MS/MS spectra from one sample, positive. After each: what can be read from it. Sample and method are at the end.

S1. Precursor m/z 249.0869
# big peaks (> 25 %)
249.0869 [precursor]
# mid-size peaks (5–25 %)
203.0447 [C10H7N2O3+ (C2H6O lost)] 221.0559 [C10H9N2O4+ (C2H4 lost)]
# small peaks (≤ 5 %)
55.0544 81.0697 93.0697 95.0854 105.0697 [C8H9+] 119.0853 175.0502 [C9H7N2O2+ (C3H6O2 lost)] 231.0768 [C12H11N2O3+ (H2O lost)] 231.0977 231.1376 235.0978
Ion C12H13N2O4+, likely [M+H]+ of C12H12N2O4; structure open. RT 3.0 min.
Possible structures for C12H12N2O4 [M+H]+ (probability): Hydroxynalidixic acid, CCn1cc(C(=O)O)c(=O)c2ccc(CO)nc21, p=0.10 | CCn1cc(C(=O)O)c(=O)c2cc(O)c(C)nc21, p=0.04 | something else, p=0.86

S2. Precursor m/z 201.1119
# big peaks (> 25 %)
95.0856 [C7H11+] 119.0855 [C9H11+ (CH6O4 lost)] 137.0961 [C9H13O+ (CH2O2 + H2O lost)] 201.1117 [precursor]
# mid-size peaks (5–25 %)
67.0543 [C5H7+] 81.0698 [C6H9+] 91.0543 [C7H7+] 93.0700 [C7H9+] 109.1012 [C8H13+ (C2H4O4 lost)] 123.0803 [C8H11O+ (C2H6O3 lost)] 131.9742 147.0807 [C10H11O+ (3 H2O lost)] 149.9849 151.0755 [C9H11O2+ (CH6O2 lost)] 155.1066 [C9H15O2+ (CH2O2 lost)] 165.0911 [C10H13O2+ (2 H2O lost)] 177.9794 183.1013 [C10H15O3+ (H2O lost)]
The ion is C10H17O4+. RT 2.6 min.

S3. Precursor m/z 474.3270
# big peaks (> 25 %)
59.0494 [C3H7O+] 89.0597 [C4H9O2+] 133.0858 [C6H13O3+]
# mid-size peaks (5–25 %)
87.0441 [C4H7O2+] 101.0597 [C5H9O2+] 103.0390 [C4H7O3+] 103.0753 [C5H11O2+] 117.0545 [C5H9O3+] 147.1016 [C7H15O3+] 177.1120 [C8H17O4+] 191.1275 [C9H19O4+]
# small peaks (≤ 5 %)
73.0283 107.0702 131.0702
Ion C21H48NO10+, likely [M+NH4]+ of C21H44O10; structure open. RT 2.8 min.
Possible structures for C21H44O10 [M+NH4]+ (probability): CCOCCOCCOCCOCCOCCOCCOCCOCCOCCOC, p=0.12 | something else, p=0.88

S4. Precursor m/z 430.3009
# big peaks (> 25 %)
59.0494 [C3H7O+] 89.0597 [C4H9O2+] 103.0754 [C5H11O2+] 133.0857 [C6H13O3+]
# mid-size peaks (5–25 %)
87.0440 [C4H7O2+] 101.0596 [C5H9O2+] 147.1016 [C7H15O3+] 177.1123 [C8H17O4+] 191.1275 [C9H19O4+]
# small peaks (≤ 5 %)
69.0797 73.0647 [C4H9O+] 107.0702 117.0912 [C6H13O2+] 131.0701 161.1172 413.2756
Ion C19H44NO9+, likely [M+NH4]+ of C19H40O9; structure open. Likely class: Organooxygen compounds. RT 2.8 min.

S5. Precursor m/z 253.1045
# big peaks (> 25 %)
123.0439 [C7H7O2+] 253.1048 [precursor]
# mid-size peaks (5–25 %)
67.0543 [C5H7+] 81.0698 [C6H9+] 93.0699 [C7H9+] 95.0855 [C7H11+] 105.0698 [C8H9+] 107.0854 [C8H11+] 109.1010 [C8H13+] 111.0438 [C6H7O2+] 119.0855 [C9H11+] 133.1010 [C10H13+] 147.0802 [C10H11O+] 161.1325 171.1167 189.1272 207.1380 235.1326
Ion C11H18NaO5+, likely [M+Na]+ of C11H18O5; structure open. This ion alone may not settle the call. RT 3.0 min.

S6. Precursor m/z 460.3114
# big peaks (> 25 %)
89.0597 [C4H9O2+] 133.0858 [C6H13O3+]
# mid-size peaks (5–25 %)
59.0494 [C3H7O+] 87.0441 [C4H7O2+] 103.0755 [C5H11O2+] 147.1017 [C7H15O3+] 177.1120 [C8H17O4+]
# small peaks (≤ 5 %)
101.0597 131.0701 191.1278 [C9H19O4+]
Ion C20H46NO10+, likely [M+NH4]+ of C20H42O10; structure open. Likely class: Organooxygen compounds. RT 2.8 min.
Possible structures for C20H42O10 [M+NH4]+ (probability): CC(O)COC(C)COCCOCCOCCOCCOCCOCCOCCO (in silico), p=0.09 | CC(CO)OCC(C)OCCOCCOCCOCCOCCOCCOCCO (in silico), p=0.06 | something else, p=0.85

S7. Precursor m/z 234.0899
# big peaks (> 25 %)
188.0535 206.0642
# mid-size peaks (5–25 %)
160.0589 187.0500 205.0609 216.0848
Unassigned. RT 3.0 min.

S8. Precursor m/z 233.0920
# big peaks (> 25 %)
233.0922 [precursor]
# mid-size peaks (5–25 %)
187.0500 [C10H7N2O2+ (C2H6O lost)] 205.0609 [C10H9N2O3+ (C2H4 lost)]
# small peaks (≤ 5 %)
159.0554 [C9H7N2O+ (C3H6O2 lost)] 215.0818 [C12H11N2O2+ (H2O lost)]
C12H12N2O3, seen as [M+H]+; assigned to nalidixic acid, CCn1cc(C(=O)O)c(=O)c2ccc(C)nc21. RT 3.0 min.
Possible structures for C12H12N2O3 [M+H]+ (probability): nalidixic acid, CCn1cc(C(=O)O)c(=O)c2ccc(C)nc21, p=0.93 | something else, p=0.07

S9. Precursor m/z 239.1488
# big peaks (> 25 %)
89.0597 [C4H9O2+] 133.0857 [C6H13O3+]
# small peaks (≤ 5 %)
107.0700 151.0966 177.1117 239.1488 [precursor]
The ion is C10H23O6+. Likely class: Organooxygen compounds. May be an in-source fragment. RT 2.6 min.

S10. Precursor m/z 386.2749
# big peaks (> 25 %)
59.0494 [C3H7O+] 87.0441 [C4H7O2+] 89.0597 [C4H9O2+] 103.0754 [C5H11O2+] 133.0857 [C6H13O3+] 147.1015 [C7H15O3+]
# mid-size peaks (5–25 %)
58.0653 101.0597 [C5H9O2+] 103.0390 [C4H7O3+] 117.0546 [C5H9O3+] 177.1122 [C8H17O4+] 191.1275 [C9H19O4+]
# small peaks (≤ 5 %)
73.0283 73.0646 107.0701 [C4H11O3+] 161.1169 205.1437 231.1591
Ion C17H40NO8+, likely [M+NH4]+ of C17H36O8; structure open. RT 2.7 min.
Possible structures for C17H36O8 [M+NH4]+ (probability): CC(CO)OCC(C)OCC(C)OCCOCCOCCOCCO (in silico), p=0.15 | CCCOCCOCCOCCOCCOCCOCCOCCO, p=0.04 | something else, p=0.81

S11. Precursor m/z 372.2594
# big peaks (> 25 %)
59.0494 [C3H7O+] 89.0597 [C4H9O2+] 133.0858 [C6H13O3+]
# mid-size peaks (5–25 %)
87.0442 [C4H7O2+] 103.0755 [C5H11O2+] 147.1016 [C7H15O3+] 177.1124 [C8H17O4+] 355.2335 [C16H35O8+ (NH3 lost)]
# small peaks (≤ 5 %)
73.0282 101.0598 107.0698 131.0702 191.1279 [C9H19O4+] 297.1912
Ion C16H38NO8+, likely [M+NH4]+ of C16H34O8; structure open. Likely class: Organooxygen compounds. RT 2.6 min.
Possible structures for C16H34O8 [M+NH4]+ (probability): COCCOCCOCCOCCOCCOCCOCCOC, p=0.08 | CC(O)COC(C)COCCOCCOCCOCCOCCO (in silico), p=0.06 | OCCCOCCOCCOCCOCCOCCOCCCO, p=0.04 | something else, p=0.82

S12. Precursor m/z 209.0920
# big peaks (> 25 %)
145.0761 [C9H9N2+ (CH2O2 + H2O lost)] 163.0866 [C9H11N2O+ (CH2O2 lost)] 181.0971 [C9H13N2O2+ (CO lost)]
# mid-size peaks (5–25 %)
135.0551 [C7H7N2O+ (C3H6O2 lost)] 163.0182 181.0287
# small peaks (≤ 5 %)
89.0597 123.0231 135.0230 145.0081 151.0186 191.0836
Ion C10H13N2O3+, likely [M+H]+ of C10H12N2O3; structure open. RT 2.4 min.
Possible structures for C10H12N2O3 [M+H]+ (probability): 6-(3-hydroxypyrrolidin-1-yl)pyridine-2-carboxylic acid, O=C(O)c1cccc(N2CCC(O)C2)n1, p=0.26 | something else, p=0.74

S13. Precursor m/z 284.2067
# big peaks (> 25 %)
73.0285 [C3H5O2+] 89.0597 [C4H9O2+] 133.0858 [C6H13O3+] 239.1490 [C10H23O6+ (C2H7N lost)]
# mid-size peaks (5–25 %)
90.0632 130.0651 151.0966 [C6H15O4+] 177.1126 261.0419
# small peaks (≤ 5 %)
69.0700 87.0447 107.0704 [C4H11O3+] 134.0891 195.1230 [C8H19O5+ (C4H11NO lost)]
Ion C12H30NO6+, likely [M+NH4]+ of C12H26O6; structure open. Likely class: Organooxygen compounds. RT 2.5 min.
Possible structures for C12H26O6 [M+NH4]+ (probability): 3,6,9,12,15-Pentaoxaheptadecan-1-ol, CCOCCOCCOCCOCCOCCO, p=0.33 | something else, p=0.67

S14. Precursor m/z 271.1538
# big peaks (> 25 %)
123.0440 [C7H7O2+] 161.1327 [C12H17+] 189.1271 [C13H17O+ (CH6O4 lost)] 235.1326 [C14H19O3+ (2 H2O lost)] 253.1431 [C14H21O4+ (H2O lost)]
# mid-size peaks (5–25 %)
67.0543 [C5H7+] 81.0700 [C6H9+] 93.0701 [C7H9+] 95.0857 [C7H11+] 107.0857 [C8H11+] 119.0854 [C9H11+] 133.1013 [C10H13+] 137.0598 [C8H9O2+] 147.0806 [C10H11O+] 175.1119 [C12H15O+ (C2H8O4 lost)] 193.1224 [C12H17O2+ (C2H6O3 lost)] 207.1381 [C13H19O2+ (CH2O2 + H2O lost)] 221.1178 [C13H17O3+ (CH6O2 lost)]
The ion is C14H23O5+. RT 3.0 min.

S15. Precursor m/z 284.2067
# big peaks (> 25 %)
89.0597 [C4H9O2+] 133.0858 [C6H13O3+] 239.1490 [C10H23O6+ (C2H7N lost)]
# mid-size peaks (5–25 %)
73.0284 [C3H5O2+] 90.0632 130.0648 151.0967 [C6H15O4+] 177.1122 195.1235 [C8H19O5+ (C4H11NO lost)]
# small peaks (≤ 5 %)
54.9950 55.0543 59.0494 87.0439 107.0704 134.0897 261.0425
Ion C12H30NO6+, likely [M+NH4]+ of C12H26O6; structure open. RT 2.3 min.
Possible structures for C12H26O6 [M+NH4]+ (probability): 3,6,9,12,15-Pentaoxaheptadecan-1-ol, CCOCCOCCOCCOCCOCCO, p=0.33 | something else, p=0.67

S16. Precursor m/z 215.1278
# big peaks (> 25 %)
95.0855 [C7H11+] 105.0698 [C8H9+] 119.0855 [C9H11+ (C2H8O4 lost)] 123.0803 [C8H11O+ (C3H8O3 lost)] 133.1011 [C10H13+ (CH6O4 lost)] 137.0960 [C9H13O+ (C2H6O3 lost)] 151.0755 [C9H11O2+ (C2H8O2 lost)] 165.0911 [C10H13O2+ (CH6O2 lost)] 215.1271 [precursor]
# mid-size peaks (5–25 %)
67.0543 [C5H7+] 81.0698 [C6H9+] 91.0543 [C7H7+] 109.1011 [C8H13+] 151.1116 [C10H15O+ (CH2O2 + H2O lost)] 155.0705 [C8H11O3+ (C3H8O lost)] 183.1014 [C10H15O3+ (CH4O lost)] 197.1166 [C11H17O3+ (H2O lost)] 205.0608
The ion is C11H19O4+. RT 2.9 min.

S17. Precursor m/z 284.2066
# big peaks (> 25 %)
73.0284 [C3H5O2+] 89.0597 [C4H9O2+] 133.0858 [C6H13O3+] 239.1489 [C10H23O6+ (C2H7N lost)]
# mid-size peaks (5–25 %)
90.0631 130.0650 134.0889 177.1126 195.1234 [C8H19O5+ (C4H11NO lost)] 261.0424
# small peaks (≤ 5 %)
57.0701 71.0855 [C5H11+] 93.0699 107.0702 144.8997 146.8595 151.0967
Ion C12H30NO6+, likely [M+NH4]+ of C12H26O6; structure open. Likely class: Organooxygen compounds. RT 2.4 min.
Possible structures for C12H26O6 [M+NH4]+ (probability): 3,6,9,12,15-Pentaoxaheptadecan-1-ol, CCOCCOCCOCCOCCOCCO, p=0.33 | something else, p=0.67

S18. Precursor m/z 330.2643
# big peaks (> 25 %)
268.2633 [C17H34NO+ (CH2O3 lost)] 312.2535 [C18H34NO3+ (H2O lost)] 330.2642 [precursor]
# mid-size peaks (5–25 %)
57.0702 [C4H9+] 67.0543 [C5H7+] 69.0699 [C5H9+] 79.0542 [C6H7+] 81.0699 [C6H9+] 93.0700 [C7H9+] 95.0856 [C7H11+] 109.1011 [C8H13+] 119.0856 [C9H11+] 250.2529 [C17H32N+ (CH4O4 lost)] 276.2322 [C18H30NO+ (3 H2O lost)] 294.2429 [C18H32NO2+ (2 H2O lost)]
# small peaks (≤ 5 %)
55.0545 [C4H7+] 91.0543 [C7H7+] 252.2323 [C16H30NO+ (C2H6O3 lost)]
Ion C18H36NO4+, likely [M+H]+ of C18H35NO4; structure open. RT 3.0 min.
Possible structures for C18H35NO4 [M+H]+ (probability): CC1NC(CCCCCCCCCC(O)CC(=O)O)CCC1O, p=0.07 | CC(O)C1CCC(CCCCCCCCCC(O)CC(=O)O)N1, p=0.03 | something else, p=0.90

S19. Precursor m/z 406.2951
# big peaks (> 25 %)
307.2422 [C23H31+ (CH9NO4 lost)] 317.2269 [C24H29+ (H11NO4 lost)] 335.2373 [C24H31O+ (H9NO3 lost)] 353.2479 [C24H33O2+ (2 H2O + NH3 lost)] 370.2765
# mid-size peaks (5–25 %)
95.0856 [C7H11+] 100.0758 [C5H10NO+] 157.1014 [C12H13+] 183.1172 [C14H15+] 197.1323 [C15H17+] 199.1480 [C15H19+] 209.1328 227.1436 235.1483 243.1381 253.1586 352.2679 371.2587 [C24H35O3+ (H2O + NH3 lost)]
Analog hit: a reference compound | CC(CCC(=O)OCCN)C1CCC2C3C(O)CC4CC(O)CCC4(C)C3CC(=O)C12C | [M+H]+ | delta -44.0262 | -C2H4O. That gives C24H39NO4 ([M+H]+). Treat the relationship as a lead only. RT 3.1 min.

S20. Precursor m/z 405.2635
# big peaks (> 25 %)
243.1380 [C16H19O2+] 333.2216 [C24H29O+ (H8O4 lost)] 351.2321 [C24H31O2+ (3 H2O lost)] 369.2427 [C24H33O3+ (2 H2O lost)] 387.2532 [C24H35O4+ (H2O lost)]
# mid-size peaks (5–25 %)
81.0700 [C6H9+] 93.0701 [C7H9+] 95.0856 [C7H11+] 107.0856 [C8H11+] 119.0856 [C9H11+] 143.0857 [C11H11+] 145.1013 [C11H13+] 169.1008 [C13H13+] 183.1169 [C14H15+] 197.1320 [C15H17+] 209.1327 [C16H17+] 223.1484 269.1534
Ion C24H37O5+, likely [M+H]+ of C24H36O5; structure open. Likely class: Steroids and steroid derivatives. RT 3.1 min.
Possible structures for C24H36O5 [M+H]+ (probability): 12alpha-hydroxy-3,7-diketocholanic acid, CC(CCC(=O)O)C1CCC2C3C(=O)CC4CC(=O)CCC4(C)C3CC(O)C12C, p=0.15 | 3alpha,12alpha-Dihydroxy-6-oxo-5beta-chol-7-en-24-oic Acid, CC(CCC(=O)O)C1CCC2C3=CC(=O)C4CC(O)CCC4(C)C3CC(O)C21C, p=0.09 | 6,7-diketolithocholic acid, CC(CCC(=O)O)C1CCC2C3C(=O)C(=O)C4CC(O)CCC4(C)C3CCC12C, p=0.04 | 3alpha-Hydroxy-1,7-dioxo-5beta-cholan-24-oic Acid, CC(CCC(=O)O)C1CCC2C3C(=O)CC4CC(O)CC(=O)C4(C)C3CCC12C, p=0.04 | 2beta,3beta-Dihydroxy-6-oxo-5alpha-chol-7-en-24-oic acid, CC(CCC(=O)O)C1CCC2C3=CC(=O)C4CC(O)C(O)CC4(C)C3CCC21C, p=0.03 | something else, p=0.65

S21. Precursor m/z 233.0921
# big peaks (> 25 %)
233.0922 [precursor]
# mid-size peaks (5–25 %)
187.0501 [C10H7N2O2+ (C2H6O lost)] 205.0609 [C10H9N2O3+ (C2H4 lost)]
# small peaks (≤ 5 %)
159.0552 [C9H7N2O+ (C3H6O2 lost)] 215.0815 [C12H11N2O2+ (H2O lost)]
C12H12N2O3, seen as [M+H]+; assigned to nalidixic acid, CCn1cc(C(=O)O)c(=O)c2ccc(C)nc21. Likely class: Diazanaphthalenes. RT 3.1 min.
Possible structures for C12H12N2O3 [M+H]+ (probability): nalidixic acid, CCn1cc(C(=O)O)c(=O)c2ccc(C)nc21, p=0.93 | something else, p=0.07

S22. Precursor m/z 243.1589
# big peaks (> 25 %)
67.0543 [C5H7+] 81.0698 [C6H9+] 91.0543 [C7H7+] 93.0699 [C7H9+] 95.0856 [C7H11+] 105.0698 [C8H9+] 107.0855 [C8H11+] 119.0854 [C9H11+] 133.1011 [C10H13+] 147.1169 [C11H15+ (C2H8O4 lost)] 151.1118 [C10H15O+ (C3H8O3 lost)] 161.1325 [C12H17+ (CH6O4 lost)] 179.1066 [C11H15O2+ (C2H8O2 lost)] 179.1428 [C12H19O+ (CH2O2 + H2O lost)] 193.1221 [C12H17O2+ (CH6O2 lost)] 207.1379 [C13H19O2+ (2 H2O lost)] 211.1328 [C12H19O3+ (CH4O lost)] 243.1588 [precursor]
The ion is C13H23O4+. RT 3.1 min.

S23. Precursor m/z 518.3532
# big peaks (> 25 %)
89.0597 [C4H9O2+] 133.0858 [C6H13O3+]
# mid-size peaks (5–25 %)
59.0494 [C3H7O+] 87.0441 [C4H7O2+] 101.0597 [C5H9O2+] 103.0390 [C4H7O3+] 103.0754 [C5H11O2+] 147.1016 [C7H15O3+] 177.1121 [C8H17O4+] 191.1277 [C9H19O4+]
# small peaks (≤ 5 %)
73.0284 85.0647 107.0703 117.0545 [C5H9O3+] 131.0701
Ion C23H52NO11+, likely [M+NH4]+ of C23H48O11; structure open. RT 2.8 min.

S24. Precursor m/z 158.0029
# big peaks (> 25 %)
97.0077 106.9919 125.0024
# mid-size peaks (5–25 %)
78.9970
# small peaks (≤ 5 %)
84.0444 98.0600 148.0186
No annotation. RT 2.4 min.

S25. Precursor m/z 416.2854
# big peaks (> 25 %)
89.0596 [C4H9O2+] 133.0857 [C6H13O3+]
# mid-size peaks (5–25 %)
59.0493 [C3H7O+] 87.0440 [C4H7O2+] 103.0753 [C5H11O2+] 147.1016 [C7H15O3+] 177.1119 [C8H17O4+]
# small peaks (≤ 5 %)
107.0702 131.0699 191.1275 [C9H19O4+] 239.1491 399.2589
Ion C18H42NO9+, likely [M+NH4]+ of C18H38O9; structure open. Likely class: Organooxygen compounds. RT 2.7 min.
Possible structures for C18H38O9 [M+NH4]+ (probability): CC(O)COC(C)COCCOCCOCCOCCOCCOCCO (in silico), p=0.13 | COCCOCCOCCOCCOCCOCCOCCOCCCO, p=0.05 | COCCOCCOCCOCCOCCOCCOCCOCCOC, p=0.05 | CC(CO)OCC(C)OCCOCCOCCOCCOCCOCCO (in silico), p=0.03 | something else, p=0.74

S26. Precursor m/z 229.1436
# big peaks (> 25 %)
81.0698 [C6H9+] 91.0543 [C7H7+] 119.0855 [C9H11+] 133.1011 [C10H13+ (C2H8O4 lost)] 137.0960 [C9H13O+ (C3H8O3 lost)] 147.1169 [C11H15+ (CH6O4 lost)] 151.1119 [C10H15O+ (C2H6O3 lost)] 165.0910 [C10H13O2+ (C2H8O2 lost)] 165.1273 [C11H17O+ (CH2O2 + H2O lost)] 179.1065 [C11H15O2+ (CH6O2 lost)] 193.1221 [C12H17O2+ (2 H2O lost)] 229.1422 [precursor]
# mid-size peaks (5–25 %)
67.0543 [C5H7+] 93.0700 [C7H9+] 95.0856 [C7H11+] 105.0699 [C8H9+] 109.1011 [C8H13+] 147.0805 [C10H11O+ (C2H10O3 lost)]
Ion C12H21O4+, likely [M+H]+ of C12H20O4; structure open. RT 3.0 min.

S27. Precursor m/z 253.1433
# big peaks (> 25 %)
123.0440 [C7H7O2+] 253.1431 [precursor]
# mid-size peaks (5–25 %)
55.0181 [C3H3O+] 67.0543 [C5H7+] 95.0492 [C6H7O+] 95.0856 [C7H11+] 97.0285 [C5H5O2+] 107.0855 [C8H11+] 109.1011 [C8H13+] 119.0855 [C9H11+] 133.1012 [C10H13+] 137.0596 [C8H9O2+] 147.0805 [C10H11O+] 161.1326 [C12H17+ (C2H4O4 lost)] 171.1168 [C13H15+ (CH6O4 lost)] 189.1273 [C13H17O+ (CH2O2 + H2O lost)] 207.1379 [C13H19O2+ (CH2O2 lost)] 235.1328 [C14H19O3+ (H2O lost)]
The ion is C14H21O4+. RT 3.0 min.

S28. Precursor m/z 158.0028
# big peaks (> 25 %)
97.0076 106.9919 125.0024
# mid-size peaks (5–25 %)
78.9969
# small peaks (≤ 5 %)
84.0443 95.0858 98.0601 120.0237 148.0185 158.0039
Not annotated. RT 2.6 min.

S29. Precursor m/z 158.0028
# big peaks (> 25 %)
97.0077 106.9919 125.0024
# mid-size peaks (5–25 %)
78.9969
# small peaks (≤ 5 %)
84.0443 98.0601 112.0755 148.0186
Unassigned. RT 2.5 min.

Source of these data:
Source given for the study: community of bacterial strains
MS platform: Q Exactive Plus
Run details: extract: ethyl acetate; setting: sponge inner cup; medium: marine broth; method: Q Exactive Plus, C18, positive mode; material: bacterial culture ethyl acetate extract
Dataset: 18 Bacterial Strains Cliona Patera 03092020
